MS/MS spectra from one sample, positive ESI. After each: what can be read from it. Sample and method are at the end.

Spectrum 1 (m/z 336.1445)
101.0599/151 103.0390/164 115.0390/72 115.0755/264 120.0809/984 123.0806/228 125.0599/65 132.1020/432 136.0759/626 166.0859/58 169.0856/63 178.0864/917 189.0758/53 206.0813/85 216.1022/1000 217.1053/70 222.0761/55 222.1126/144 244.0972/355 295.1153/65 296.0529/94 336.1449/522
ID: The ion is C17H22NO6+. Estimated probability 0.97. Eluted at 3.2 min.
Fragment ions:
336.1449 = precursor
244.0972 = C14H14NO3+ (C3H8O3 lost)
222.1126 = C12H16NO3+
222.0761 = C11H12NO4+
216.1022 = C13H14NO2+
206.0813 = C11H12NO3+
189.0758 = C8H13O5+
178.0864 = C10H12NO2+
169.0856 = C9H13O3+
166.0859 = C9H12NO2+
136.0759 = C8H10NO+
132.1020 = C6H14NO2+
125.0599 = C7H9O2+
123.0806 = C8H11O+
120.0809 = C8H10N+
115.0755 = C6H11O2+
115.0390 = C5H7O3+
103.0390 = C4H7O3+
101.0599 = C5H9O2+

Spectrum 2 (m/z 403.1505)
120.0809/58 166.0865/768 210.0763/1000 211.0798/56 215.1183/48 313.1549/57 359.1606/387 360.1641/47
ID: C20H23N2O7+; most likely C20H22N2O7 as [M+H]+. No structure assigned. Likely class: Carboxylic acids and derivatives. Estimated probability 0.89. Eluted at 3.2 min.
Fragment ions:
359.1606 = C19H23N2O5+ (CO2 lost)
313.1549 = C18H21N2O3+ (C2H2O4 lost)
215.1183 = C13H15N2O+
210.0763 = C10H12NO4+
166.0865 = C9H12NO2+
120.0809 = C8H10N+

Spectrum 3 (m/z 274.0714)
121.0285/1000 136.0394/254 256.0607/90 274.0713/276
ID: C14H12NO5+; most likely C14H11NO5 as [M+H]+. No structure assigned. Likely class: Benzene and substituted derivatives. Estimated probability 0.82. Eluted at 3.2 min.
Structure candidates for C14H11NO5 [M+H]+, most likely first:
Melandrin, O=C(Nc1ccc(O)cc1C(=O)O)c1ccc(O)cc1, p=0.08
O=C(Nc1cc(O)ccc1C(=O)O)c1ccccc1O, p=0.05
other, p=0.87
Fragment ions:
274.0713 = precursor
256.0607 = C14H10NO4+ (H2O lost)
136.0394 = C7H6NO2+
121.0285 = C7H5O2+

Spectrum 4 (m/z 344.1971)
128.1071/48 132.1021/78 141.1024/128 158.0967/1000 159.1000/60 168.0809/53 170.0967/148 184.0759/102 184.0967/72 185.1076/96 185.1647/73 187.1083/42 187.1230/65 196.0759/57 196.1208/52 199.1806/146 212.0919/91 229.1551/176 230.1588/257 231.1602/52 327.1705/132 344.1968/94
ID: C19H26N3O3+; most likely C19H25N3O3 as [M+H]+. No structure assigned. Estimated probability 0.94. Eluted at 3.2 min.
Structure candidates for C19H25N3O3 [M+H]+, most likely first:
CCC(C)C(NC(=O)C1Cc2c([nH]c3ccccc23)C(C)N1)C(=O)O (in silico), p=0.11
CC(C)CC(NC(=O)C1Cc2c([nH]c3ccccc23)C(C)N1)C(=O)O (in silico), p=0.03
other, p=0.86
Fragment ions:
344.1968 = precursor
327.1705 = C19H23N2O3+ (NH3 lost)
229.1551 = C11H21N2O3+
196.0759 = C13H10NO+
187.1230 = C12H15N2+
187.1083 = C8H15N2O3+
185.1647 = C10H21N2O+
185.1076 = C12H13N2+
184.0967 = C9H14NO3+
184.0759 = C12H10NO+
170.0967 = C12H12N+
168.0809 = C12H10N+
158.0967 = C11H12N+
141.1024 = C7H13N2O+
132.1021 = C6H14NO2+
128.1071 = C7H14NO+

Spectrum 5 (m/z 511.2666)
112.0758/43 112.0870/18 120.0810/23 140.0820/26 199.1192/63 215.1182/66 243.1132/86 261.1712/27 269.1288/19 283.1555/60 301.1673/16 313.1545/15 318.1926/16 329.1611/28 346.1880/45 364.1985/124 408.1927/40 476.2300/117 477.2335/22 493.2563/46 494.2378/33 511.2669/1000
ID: C26H35N6O5+; most likely C26H34N6O5 as [M+H]+. No structure assigned. Likely class: Polypeptides. Estimated probability 0.99. Eluted at 3.2 min.
Fragment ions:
511.2669 = precursor
493.2563 = C26H33N6O4+ (H2O lost)
476.2300 = C26H30N5O4+ (H2O + NH3 lost)
408.1927 = C23H26N3O4+
364.1985 = C17H26N5O4+
346.1880 = C17H24N5O3+
329.1611 = C17H21N4O3+
318.1926 = C16H24N5O2+
313.1545 = C18H21N2O3+
283.1555 = C16H19N4O+
269.1288 = C16H17N2O2+
261.1712 = C14H21N4O+
243.1132 = C14H15N2O2+
215.1182 = C13H15N2O+
199.1192 = C8H15N4O2+
140.0820 = C6H10N3O+
120.0810 = C8H10N+
112.0870 = C5H10N3+
112.0758 = C6H10NO+

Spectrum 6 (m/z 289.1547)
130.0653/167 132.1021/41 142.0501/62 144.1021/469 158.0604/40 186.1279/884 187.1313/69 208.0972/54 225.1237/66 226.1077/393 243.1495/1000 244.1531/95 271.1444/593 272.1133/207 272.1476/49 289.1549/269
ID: C16H21N2O3+; most likely C16H20N2O3 as [M+H]+. No structure assigned. Likely class: Carboxylic acids and derivatives. Estimated probability 1.00. Eluted at 3.2 min.
Fragment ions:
289.1549 = precursor
271.1444 = C16H19N2O2+ (H2O lost)
243.1495 = C15H19N2O+ (CH2O2 lost)
225.1237 = C11H17N2O3+ (C5H4 lost)
208.0972 = C11H14NO3+ (C5H7N lost)
186.1279 = C13H16N+
158.0604 = C10H8NO+
144.1021 = C7H14NO2+
142.0501 = C6H8NO3+
132.1021 = C6H14NO2+
130.0653 = C9H8N+

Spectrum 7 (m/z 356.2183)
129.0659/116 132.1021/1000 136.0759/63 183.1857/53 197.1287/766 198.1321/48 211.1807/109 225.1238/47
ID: C17H30N3O5+; most likely C17H29N3O5 as [M+H]+. No structure assigned. Estimated probability 0.90. Eluted at 3.2 min.
Fragment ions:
225.1238 = C11H17N2O3+
211.1807 = C12H23N2O+
197.1287 = C10H17N2O2+
183.1857 = C11H23N2+
136.0759 = C8H10NO+
132.1021 = C6H14NO2+
129.0659 = C5H9N2O2+

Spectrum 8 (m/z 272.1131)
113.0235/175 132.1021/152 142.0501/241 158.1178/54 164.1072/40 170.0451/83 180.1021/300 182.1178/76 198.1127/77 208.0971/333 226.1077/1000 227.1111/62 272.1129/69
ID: The ion is C12H18NO6+. Likely class: Carboxylic acids and derivatives. Estimated probability 1.00. Eluted at 3.2 min.
Fragment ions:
272.1129 = precursor
226.1077 = C11H16NO4+ (CH2O2 lost)
208.0971 = C11H14NO3+ (CH2O2 + H2O lost)
198.1127 = C10H16NO3+ (C2H2O3 lost)
182.1178 = C10H16NO2+ (C2H2O4 lost)
180.1021 = C10H14NO2+ (C2H4O4 lost)
170.0451 = C7H8NO4+
164.1072 = C10H14NO+
158.1178 = C8H16NO2+
142.0501 = C6H8NO3+
132.1021 = C6H14NO2+
113.0235 = C5H5O3+

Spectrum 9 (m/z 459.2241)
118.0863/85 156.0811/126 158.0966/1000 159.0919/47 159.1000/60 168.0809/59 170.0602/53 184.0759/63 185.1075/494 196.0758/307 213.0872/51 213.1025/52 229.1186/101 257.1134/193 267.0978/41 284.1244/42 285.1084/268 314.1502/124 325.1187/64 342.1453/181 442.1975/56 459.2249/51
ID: C23H31N4O6+; most likely C23H30N4O6 as [M+H]+. No structure assigned. Likely class: Carboxylic acids and derivatives. Estimated probability 1.00. Eluted at 3.3 min.
Fragment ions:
459.2249 = precursor
442.1975 = C23H28N3O6+ (NH3 lost)
342.1453 = C18H20N3O4+
325.1187 = C18H17N2O4+
314.1502 = C17H20N3O3+
285.1084 = C12H17N2O6+
284.1244 = C12H18N3O5+
267.0978 = C12H15N2O5+
257.1134 = C11H17N2O5+
229.1186 = C10H17N2O4+
213.1025 = C13H13N2O+
213.0872 = C9H13N2O4+
196.0758 = C13H10NO+
185.1075 = C12H13N2+
184.0759 = C12H10NO+
170.0602 = C11H8NO+
168.0809 = C12H10N+
159.0919 = C10H11N2+
158.0966 = C11H12N+
156.0811 = C11H10N+
118.0863 = C5H12NO2+

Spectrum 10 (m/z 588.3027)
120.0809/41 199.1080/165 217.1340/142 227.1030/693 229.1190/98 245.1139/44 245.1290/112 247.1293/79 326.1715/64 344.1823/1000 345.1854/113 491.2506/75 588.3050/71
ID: C29H42N5O8+; most likely C29H41N5O8 as [M+H]+. No structure assigned. Likely class: Polypeptides. Estimated probability 0.96. Eluted at 3.3 min.
Fragment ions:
588.3050 = precursor
491.2506 = C24H35N4O7+ (C5H7NO lost)
344.1823 = C15H26N3O6+
326.1715 = C15H24N3O5+
247.1293 = C10H19N2O5+
245.1290 = C14H17N2O2+
245.1139 = C10H17N2O5+
229.1190 = C10H17N2O4+
227.1030 = C10H15N2O4+
217.1340 = C13H17N2O+
199.1080 = C9H15N2O3+
120.0809 = C8H10N+

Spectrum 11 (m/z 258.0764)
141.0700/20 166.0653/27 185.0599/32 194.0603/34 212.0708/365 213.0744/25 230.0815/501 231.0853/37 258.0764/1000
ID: C14H12NO4+; most likely C14H11NO4 as [M+H]+. No structure assigned. Estimated probability 1.00. Eluted at 3.3 min.
Fragment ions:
258.0764 = precursor
230.0815 = C13H12NO3+ (CO lost)
212.0708 = C13H10NO2+ (CH2O2 lost)
194.0603 = C13H8NO+ (CH2O2 + H2O lost)
185.0599 = C12H9O2+ (C2H3NO2 lost)
166.0653 = C12H8N+ (C2H4O4 lost)
141.0700 = C11H9+

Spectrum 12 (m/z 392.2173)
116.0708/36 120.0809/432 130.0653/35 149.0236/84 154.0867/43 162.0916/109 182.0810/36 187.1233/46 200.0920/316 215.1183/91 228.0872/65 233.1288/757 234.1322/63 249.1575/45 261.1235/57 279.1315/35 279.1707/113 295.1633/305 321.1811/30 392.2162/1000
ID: C20H30N3O5+; most likely C20H29N3O5 as [M+H]+. No structure assigned. Estimated probability 0.97. Eluted at 3.3 min.
Fragment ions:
392.2162 = precursor
321.1811 = C17H25N2O4+ (C3H5NO lost)
279.1707 = C15H23N2O3+
261.1235 = C14H17N2O3+
233.1288 = C13H17N2O2+
228.0872 = C10H14NO5+
215.1183 = C13H15N2O+
200.0920 = C9H14NO4+
187.1233 = C12H15N2+
182.0810 = C9H12NO3+
162.0916 = C10H12NO+
154.0867 = C8H12NO2+
149.0236 = C8H5O3+
130.0653 = C9H8N+
120.0809 = C8H10N+
116.0708 = C5H10NO2+

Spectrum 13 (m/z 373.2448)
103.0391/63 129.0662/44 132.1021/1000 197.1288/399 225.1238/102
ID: Best ion formula, uncertain: C17H33N4O5+. Estimated probability 0.68. Eluted at 3.3 min.
Fragment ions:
225.1238 = C11H17N2O3+
197.1288 = C10H17N2O2+
132.1021 = C6H14NO2+
129.0662 = C5H9N2O2+
103.0391 = C4H7O3+

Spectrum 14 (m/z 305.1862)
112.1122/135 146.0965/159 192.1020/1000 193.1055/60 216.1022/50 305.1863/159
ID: C17H25N2O3+; most likely C17H24N2O3 as [M+H]+. No structure assigned. Likely class: Carboxylic acids and derivatives. Estimated probability 0.76. Eluted at 3.3 min.
Fragment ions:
305.1863 = precursor
216.1022 = C13H14NO2+ (C4H11NO lost)
192.1020 = C11H14NO2+
146.0965 = C10H12N+
112.1122 = C7H14N+

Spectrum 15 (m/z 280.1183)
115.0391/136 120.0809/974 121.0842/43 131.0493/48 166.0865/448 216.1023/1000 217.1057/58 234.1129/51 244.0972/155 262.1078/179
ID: C14H18NO5+; most likely C14H17NO5 as [M+H]+. No structure assigned. Likely class: Carboxylic acids and derivatives. Estimated probability 1.00. Eluted at 3.3 min.
Structure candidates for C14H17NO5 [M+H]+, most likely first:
5-[[(1S)-1-carboxy-2-phenylethyl]amino]-5-oxopentanoic acid, O=C(O)CCCC(=O)NC(Cc1ccccc1)C(=O)O, p=0.14
CC(CC(=O)NC(Cc1ccccc1)C(=O)O)C(=O)O (in silico), p=0.04
CC(CC(=O)O)C(=O)NC(Cc1ccccc1)C(=O)O (in silico), p=0.04
other, p=0.78
Fragment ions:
262.1078 = C14H16NO4+ (H2O lost)
244.0972 = C14H14NO3+ (2 H2O lost)
234.1129 = C13H16NO3+ (CH2O2 lost)
216.1023 = C13H14NO2+ (CH2O2 + H2O lost)
166.0865 = C9H12NO2+
131.0493 = C9H7O+
120.0809 = C8H10N+
115.0391 = C5H7O3+

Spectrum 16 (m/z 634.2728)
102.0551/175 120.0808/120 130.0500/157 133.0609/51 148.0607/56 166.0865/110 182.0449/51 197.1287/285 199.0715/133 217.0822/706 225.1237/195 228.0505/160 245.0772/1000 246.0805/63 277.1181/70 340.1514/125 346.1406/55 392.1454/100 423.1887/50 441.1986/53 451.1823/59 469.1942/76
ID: C29H40N5O11+; most likely C29H39N5O11 as [M+H]+. No structure assigned. Likely class: Polypeptides. Estimated probability 0.98. Eluted at 3.4 min.
Fragment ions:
469.1942 = C20H29N4O9+
451.1823 = C20H27N4O8+
441.1986 = C19H29N4O8+
423.1887 = C19H27N4O7+
392.1454 = C18H22N3O7+
346.1406 = C17H20N3O5+
340.1514 = C15H22N3O6+
277.1181 = C14H17N2O4+
245.0772 = C9H13N2O6+
228.0505 = C9H10NO6+
225.1237 = C11H17N2O3+
217.0822 = C8H13N2O5+
199.0715 = C8H11N2O4+
197.1287 = C10H17N2O2+
182.0449 = C8H8NO4+
166.0865 = C9H12NO2+
148.0607 = C5H10NO4+
133.0609 = C4H9N2O3+
130.0500 = C5H8NO3+
120.0808 = C8H10N+
102.0551 = C4H8NO2+

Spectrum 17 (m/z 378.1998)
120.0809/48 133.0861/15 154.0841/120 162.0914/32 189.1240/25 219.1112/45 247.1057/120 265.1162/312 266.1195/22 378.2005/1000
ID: C17H29N3NaO5+; most likely C17H29N3O5 as [M+Na]+. No structure assigned. Estimated probability 0.97. Eluted at 3.4 min.
Structure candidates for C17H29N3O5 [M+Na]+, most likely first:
CC(C)CC(NC(=O)C(CC(C)C)NC(=O)C1CCC(=O)N1)C(=O)O (in silico), p=0.05
CCC(C)C(NC(=O)C1CCC(=O)N1)C(=O)NC(CC(C)C)C(=O)O (in silico), p=0.04
CCC(C)C(NC(=O)C(NC(=O)C1CCC(=O)N1)C(C)CC)C(=O)O (in silico), p=0.03
CCC(C)C(NC(=O)C(CC(C)C)NC(=O)C1CCC(=O)N1)C(=O)O (in silico), p=0.03
other, p=0.85
Fragment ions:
378.2005 = precursor
265.1162 = C11H18N2NaO4+
247.1057 = C11H16N2NaO3+
219.1112 = C10H16N2NaO2+
189.1240 = C8H17N2O3+
162.0914 = C10H12NO+
154.0841 = C6H13NNaO2+
120.0809 = C8H10N+

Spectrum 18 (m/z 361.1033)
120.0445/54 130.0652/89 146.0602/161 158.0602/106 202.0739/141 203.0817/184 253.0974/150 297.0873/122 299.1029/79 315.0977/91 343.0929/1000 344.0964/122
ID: C17H17N2O7+; most likely C17H16N2O7 as [M+H]+. No structure assigned. Estimated probability 0.71. Eluted at 3.5 min.
Fragment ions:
343.0929 = C17H15N2O6+ (H2O lost)
315.0977 = C16H15N2O5+ (CH2O2 lost)
299.1029 = C16H15N2O4+ (CH2O3 lost)
297.0873 = C16H13N2O4+ (CH2O2 + H2O lost)
253.0974 = C15H13N2O2+
203.0817 = C11H11N2O2+
202.0739 = C11H10N2O2+•
158.0602 = C10H8NO+
146.0602 = C9H8NO+
130.0652 = C9H8N+
120.0445 = C7H6NO+

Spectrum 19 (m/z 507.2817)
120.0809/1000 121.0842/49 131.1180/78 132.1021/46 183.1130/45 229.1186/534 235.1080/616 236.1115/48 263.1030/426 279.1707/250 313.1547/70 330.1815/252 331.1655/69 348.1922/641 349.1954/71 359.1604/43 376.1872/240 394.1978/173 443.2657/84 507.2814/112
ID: C25H39N4O7+; most likely C25H38N4O7 as [M+H]+. No structure assigned. Likely class: Polypeptides. Estimated probability 1.00. Eluted at 3.5 min.
Fragment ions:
507.2814 = precursor
443.2657 = C24H35N4O4+ (CH2O2 + H2O lost)
394.1978 = C19H28N3O6+
376.1872 = C19H26N3O5+
359.1604 = C19H23N2O5+
348.1922 = C18H26N3O4+
331.1655 = C18H23N2O4+
330.1815 = C18H24N3O3+
313.1547 = C18H21N2O3+
279.1707 = C15H23N2O3+
263.1030 = C13H15N2O4+
235.1080 = C12H15N2O3+
229.1186 = C10H17N2O4+
183.1130 = C9H15N2O2+
132.1021 = C6H14NO2+
131.1180 = C6H15N2O+
120.0809 = C8H10N+

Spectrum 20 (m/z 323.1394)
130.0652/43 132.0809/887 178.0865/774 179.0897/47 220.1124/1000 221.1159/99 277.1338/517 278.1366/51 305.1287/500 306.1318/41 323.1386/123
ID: C19H19N2O3+; most likely C19H18N2O3 as [M+H]+. No structure assigned. Estimated probability 0.90. Eluted at 3.5 min.
Structure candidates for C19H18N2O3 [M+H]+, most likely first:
O=C(CNC(Cc1ccccc1)C(=O)O)c1c[nH]c2ccccc12 (in silico), p=0.19
other, p=0.81
Fragment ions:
323.1386 = precursor
305.1287 = C19H17N2O2+ (H2O lost)
277.1338 = C18H17N2O+ (CH2O2 lost)
220.1124 = C16H14N+
178.0865 = C10H12NO2+
132.0809 = C9H10N+
130.0652 = C9H8N+

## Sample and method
Organism: Mucilaginibacter sp. OK098
Instrument: Q Exactive
Preparation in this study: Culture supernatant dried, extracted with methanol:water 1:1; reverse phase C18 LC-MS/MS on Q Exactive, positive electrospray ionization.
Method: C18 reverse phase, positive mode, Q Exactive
Medium: R2A
Material: culture supernatant
Strain: Mucilaginibacter sp. OK098
Extract: methanol-water (1:1)
Study: Populus trees 153 microbial isolates
MassIVE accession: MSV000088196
